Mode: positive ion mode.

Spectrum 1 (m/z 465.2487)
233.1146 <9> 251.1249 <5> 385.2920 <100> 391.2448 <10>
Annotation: No annotation. Retention time: 643 s.

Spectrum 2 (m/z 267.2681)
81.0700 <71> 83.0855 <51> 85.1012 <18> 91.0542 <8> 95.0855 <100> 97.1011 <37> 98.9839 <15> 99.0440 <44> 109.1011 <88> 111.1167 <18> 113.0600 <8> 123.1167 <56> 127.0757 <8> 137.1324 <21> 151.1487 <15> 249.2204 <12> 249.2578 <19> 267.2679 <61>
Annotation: The ion is C18H35O+. Estimated probability 1.00. Retention time: 673 s.

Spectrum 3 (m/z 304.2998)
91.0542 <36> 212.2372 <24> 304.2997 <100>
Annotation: Fragments: 212.2372 C14H30N+, 91.0542 C7H7+. The ion is C21H38N+. Likely class: Benzene and substituted derivatives. Estimated probability 1.00. Retention time: 618 s.

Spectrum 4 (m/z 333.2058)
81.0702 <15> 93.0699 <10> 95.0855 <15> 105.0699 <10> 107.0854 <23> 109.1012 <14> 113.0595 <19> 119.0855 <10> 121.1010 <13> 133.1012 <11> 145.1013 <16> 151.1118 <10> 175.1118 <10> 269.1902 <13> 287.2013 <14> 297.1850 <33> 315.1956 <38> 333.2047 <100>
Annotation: The ion is C20H29O4+. Estimated probability 0.99. Retention time: 573 s.

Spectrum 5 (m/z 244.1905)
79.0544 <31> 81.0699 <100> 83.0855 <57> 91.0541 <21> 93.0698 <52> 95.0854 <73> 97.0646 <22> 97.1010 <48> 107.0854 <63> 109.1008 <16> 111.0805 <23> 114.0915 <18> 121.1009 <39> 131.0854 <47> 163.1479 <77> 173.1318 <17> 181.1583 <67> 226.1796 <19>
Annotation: The ion is C13H26NO3+. Estimated probability 1.00. Retention time: 686 s.

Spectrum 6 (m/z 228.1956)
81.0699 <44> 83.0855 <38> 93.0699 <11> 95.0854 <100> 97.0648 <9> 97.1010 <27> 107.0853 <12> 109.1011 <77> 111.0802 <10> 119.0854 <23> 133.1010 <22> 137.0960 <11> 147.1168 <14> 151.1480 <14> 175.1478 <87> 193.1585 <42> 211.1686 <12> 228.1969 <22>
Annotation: The ion is C13H26NO2+. Likely class: Fatty Acyls. Estimated probability 1.00. Retention time: 686 s.

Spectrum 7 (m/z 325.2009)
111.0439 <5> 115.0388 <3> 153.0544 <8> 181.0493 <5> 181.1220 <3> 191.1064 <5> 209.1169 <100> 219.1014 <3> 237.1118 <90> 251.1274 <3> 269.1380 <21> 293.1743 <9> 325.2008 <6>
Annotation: Fragment formulas: 269.1380 C14H21O5+, 237.1118 C13H17O4+, 209.1169 C12H17O3+. Best ion formula, uncertain: C18H29O5+. Estimated probability 0.84. Retention time: 605 s.

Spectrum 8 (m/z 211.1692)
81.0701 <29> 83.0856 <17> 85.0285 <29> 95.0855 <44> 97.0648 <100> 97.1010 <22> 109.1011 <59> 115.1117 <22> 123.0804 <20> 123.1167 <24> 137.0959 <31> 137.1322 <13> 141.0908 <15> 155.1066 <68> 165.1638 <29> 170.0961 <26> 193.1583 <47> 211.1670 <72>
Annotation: No annotation. Retention time: 595 s.

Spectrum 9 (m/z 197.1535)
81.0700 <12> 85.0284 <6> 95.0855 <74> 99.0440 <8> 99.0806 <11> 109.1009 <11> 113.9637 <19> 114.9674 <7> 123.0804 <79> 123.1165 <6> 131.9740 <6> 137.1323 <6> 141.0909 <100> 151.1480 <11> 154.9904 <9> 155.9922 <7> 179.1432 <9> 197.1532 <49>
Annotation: The ion is C12H21O2+. Estimated probability 1.00. Retention time: 581 s.

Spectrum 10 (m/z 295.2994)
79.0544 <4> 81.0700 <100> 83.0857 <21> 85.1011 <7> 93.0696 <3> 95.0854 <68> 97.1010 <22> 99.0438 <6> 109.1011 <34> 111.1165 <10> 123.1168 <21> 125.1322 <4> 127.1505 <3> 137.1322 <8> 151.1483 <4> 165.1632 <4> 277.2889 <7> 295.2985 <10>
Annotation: C20H39O+; most likely C20H38O as [M+H]+. No structure assigned. Estimated probability 0.71. Retention time: 682 s.

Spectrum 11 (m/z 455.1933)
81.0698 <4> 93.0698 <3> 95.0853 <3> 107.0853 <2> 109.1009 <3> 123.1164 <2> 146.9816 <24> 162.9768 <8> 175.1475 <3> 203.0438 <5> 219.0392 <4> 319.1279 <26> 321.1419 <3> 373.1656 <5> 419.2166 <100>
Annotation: Unassigned. Retention time: 647 s.

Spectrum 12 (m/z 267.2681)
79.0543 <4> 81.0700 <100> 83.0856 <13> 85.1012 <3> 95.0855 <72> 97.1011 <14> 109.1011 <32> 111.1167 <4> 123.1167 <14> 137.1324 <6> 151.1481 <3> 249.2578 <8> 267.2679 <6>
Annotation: The ion is C18H35O+. Estimated probability 1.00. Retention time: 657 s.

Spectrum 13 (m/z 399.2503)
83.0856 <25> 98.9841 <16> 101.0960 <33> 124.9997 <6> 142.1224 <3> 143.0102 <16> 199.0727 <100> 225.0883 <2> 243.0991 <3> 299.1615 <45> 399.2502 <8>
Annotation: Level 2: Tri(butoxyethyl)phosphate | C18H39O7P | [M+H]+ | CCCCOCCOP(=O)(OCCOCCCC)OCCOCCCC. (Organic phosphoric acids and derivatives). Retention time: 624 s.

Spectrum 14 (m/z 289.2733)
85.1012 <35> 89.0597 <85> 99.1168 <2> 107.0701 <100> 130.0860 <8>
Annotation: Peaks explained: 107.0701 C4H11O3+, 85.1012 C6H13+. C17H37O3+; most likely C17H36O3 as [M+H]+. No structure assigned. Estimated probability 0.97. Retention time: 663 s.

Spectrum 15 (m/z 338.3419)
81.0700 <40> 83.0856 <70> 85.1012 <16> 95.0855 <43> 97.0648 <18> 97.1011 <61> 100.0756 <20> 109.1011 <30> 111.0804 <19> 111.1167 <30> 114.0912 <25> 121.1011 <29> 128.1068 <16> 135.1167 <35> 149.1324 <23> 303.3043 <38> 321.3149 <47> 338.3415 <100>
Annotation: The ion is C22H44NO+. Likely class: Fatty Acyls. Possibly formed in the source. Estimated probability 1.00. Retention time: 748 s.

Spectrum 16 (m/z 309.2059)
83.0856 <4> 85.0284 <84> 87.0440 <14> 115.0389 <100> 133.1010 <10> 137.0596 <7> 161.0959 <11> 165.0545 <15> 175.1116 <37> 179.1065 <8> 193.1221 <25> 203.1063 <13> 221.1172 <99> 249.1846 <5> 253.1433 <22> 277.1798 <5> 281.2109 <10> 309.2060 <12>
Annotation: The ion is C18H29O4+. Estimated probability 0.97. Retention time: 616 s.

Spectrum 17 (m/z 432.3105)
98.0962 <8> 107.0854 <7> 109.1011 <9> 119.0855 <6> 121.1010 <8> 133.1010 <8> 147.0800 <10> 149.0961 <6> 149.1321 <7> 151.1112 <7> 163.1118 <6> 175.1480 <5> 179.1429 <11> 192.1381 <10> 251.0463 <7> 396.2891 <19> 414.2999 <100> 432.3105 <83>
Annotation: The ion is C26H42NO4+. Estimated probability 1.00. Retention time: 671 s.

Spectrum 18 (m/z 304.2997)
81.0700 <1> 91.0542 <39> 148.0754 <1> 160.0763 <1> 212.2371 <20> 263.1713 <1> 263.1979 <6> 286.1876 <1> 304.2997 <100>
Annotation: Assigned ions: 212.2371 C14H30N+, 91.0542 C7H7+. Benzododecinium, CCCCCCCCCCCC[N+](C)(C)Cc1ccccc1 or a close isomer (C21H38N, [M]+). Likely class: Benzene and substituted derivatives. Estimated probability 0.96. Retention time: 629 s.
Structure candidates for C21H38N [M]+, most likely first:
  96% Benzododecinium, CCCCCCCCCCCC[N+](C)(C)Cc1ccccc1
  4% something else

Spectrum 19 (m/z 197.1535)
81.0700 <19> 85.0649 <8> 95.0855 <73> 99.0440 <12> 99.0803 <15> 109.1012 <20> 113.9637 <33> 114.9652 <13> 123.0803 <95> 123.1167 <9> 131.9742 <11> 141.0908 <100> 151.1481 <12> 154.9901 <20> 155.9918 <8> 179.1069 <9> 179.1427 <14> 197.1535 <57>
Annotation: The ion is C12H21O2+. Estimated probability 1.00. Retention time: 588 s.

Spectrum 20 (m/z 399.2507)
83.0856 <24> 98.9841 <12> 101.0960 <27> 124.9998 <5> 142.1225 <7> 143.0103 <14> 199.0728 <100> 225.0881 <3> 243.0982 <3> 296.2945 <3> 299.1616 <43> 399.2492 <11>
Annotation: Putatively Tri(butoxyethyl)phosphate (C18H39O7P, [M+H]+): O=P(OCCOCCCC)(OCCOCCCC)OCCOCCCC. Compound class: Organic acids and derivatives / Organic phosphoric acids and derivatives. Retention time: 630 s.

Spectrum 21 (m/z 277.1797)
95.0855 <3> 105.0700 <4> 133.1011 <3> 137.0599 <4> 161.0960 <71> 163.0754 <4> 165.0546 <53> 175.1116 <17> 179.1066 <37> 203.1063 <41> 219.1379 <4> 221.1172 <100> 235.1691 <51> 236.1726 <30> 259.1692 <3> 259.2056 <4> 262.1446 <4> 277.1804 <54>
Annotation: The ion is C17H25O3+. Estimated probability 1.00. Retention time: 626 s.

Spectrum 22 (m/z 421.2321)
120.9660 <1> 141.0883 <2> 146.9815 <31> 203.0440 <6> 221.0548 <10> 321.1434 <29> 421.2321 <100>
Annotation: The ion is C18H39NaO7P+. Likely class: Organic phosphoric acids and derivatives. Estimated probability 1.00. Retention time: 624 s.

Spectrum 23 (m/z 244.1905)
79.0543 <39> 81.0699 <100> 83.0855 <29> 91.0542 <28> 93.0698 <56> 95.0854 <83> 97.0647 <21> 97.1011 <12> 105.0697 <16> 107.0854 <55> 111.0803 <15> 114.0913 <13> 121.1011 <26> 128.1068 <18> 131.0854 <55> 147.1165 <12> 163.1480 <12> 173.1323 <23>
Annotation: The ion is C13H26NO3+. Estimated probability 1.00. Retention time: 680 s.

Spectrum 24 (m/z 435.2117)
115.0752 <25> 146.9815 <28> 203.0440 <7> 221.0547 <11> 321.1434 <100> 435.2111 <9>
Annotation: C18H37NaO8P+; most likely C18H37O8P as [M+Na]+. No structure assigned. Likely class: Organic phosphoric acids and derivatives. Estimated probability 0.98. Retention time: 610 s.
Structure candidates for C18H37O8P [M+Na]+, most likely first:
  11% bis(2-butoxyethyl) 2-(4-oxobutoxy)ethyl phosphate, CCCCOCCOP(=O)(OCCOCCCC)OCCOCCCC=O
  8% CCCCOCCOP(=O)(OCCOCCCC)OCCOC(=O)CCC (in silico)
  3% CCCCOCCOP(=O)(OCCOCCCC)OCCOC(=O)C(C)C (in silico)
  78% something else

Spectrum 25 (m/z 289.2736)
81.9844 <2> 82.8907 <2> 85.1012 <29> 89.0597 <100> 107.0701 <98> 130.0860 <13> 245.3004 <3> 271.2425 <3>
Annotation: C17H37O3+; most likely C17H36O3 as [M+H]+. No structure assigned. Estimated probability 0.96. Retention time: 668 s.
Structure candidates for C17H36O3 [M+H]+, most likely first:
  39% 2-(2-tridecoxyethoxy)ethanol, CCCCCCCCCCCCCOCCOCCO
  4% 2-[2-(11-methyldodecoxy)ethoxy]ethanol, CC(C)CCCCCCCCCCOCCOCCO
  57% something else

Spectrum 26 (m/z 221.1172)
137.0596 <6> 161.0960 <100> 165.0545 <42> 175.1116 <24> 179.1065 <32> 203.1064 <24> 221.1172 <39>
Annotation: Main product ions: 165.0545 C9H9O3+, 161.0960 C11H13O+. The ion is C13H17O3+. Estimated probability 1.00. Retention time: 622 s.

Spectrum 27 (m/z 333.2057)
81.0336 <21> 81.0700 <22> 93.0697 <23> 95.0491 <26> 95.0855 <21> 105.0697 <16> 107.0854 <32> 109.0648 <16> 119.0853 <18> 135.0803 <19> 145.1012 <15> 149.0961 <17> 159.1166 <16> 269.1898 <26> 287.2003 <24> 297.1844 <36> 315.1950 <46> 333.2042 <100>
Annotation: The ion is C20H29O4+. Estimated probability 1.00. Retention time: 588 s.

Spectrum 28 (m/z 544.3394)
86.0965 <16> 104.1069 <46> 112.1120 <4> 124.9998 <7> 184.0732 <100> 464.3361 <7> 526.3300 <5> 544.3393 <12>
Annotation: [M+H]+ of LPC 20:4, C28H50NO7P (rule-based lipid annotation). The chain is known only by its carbons and double bonds. Retention time: 596 s.

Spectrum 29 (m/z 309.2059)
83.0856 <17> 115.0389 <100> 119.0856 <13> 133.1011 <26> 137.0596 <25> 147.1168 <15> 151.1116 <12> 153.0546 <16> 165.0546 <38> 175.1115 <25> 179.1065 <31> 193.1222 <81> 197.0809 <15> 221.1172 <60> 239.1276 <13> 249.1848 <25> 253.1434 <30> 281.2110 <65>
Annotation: The ion is C18H29O4+. Estimated probability 1.00. Retention time: 592 s.

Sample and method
Source given for the study: environmental samples
Instrument: Q Exactive
Preparation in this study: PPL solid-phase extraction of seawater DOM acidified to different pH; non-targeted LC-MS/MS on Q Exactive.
Treatment: sample pH 4 before extraction
Extract: PPL solid-phase extraction at pH 4
Setting: coastal pier, seawater
Material: seawater dissolved organic matter
Data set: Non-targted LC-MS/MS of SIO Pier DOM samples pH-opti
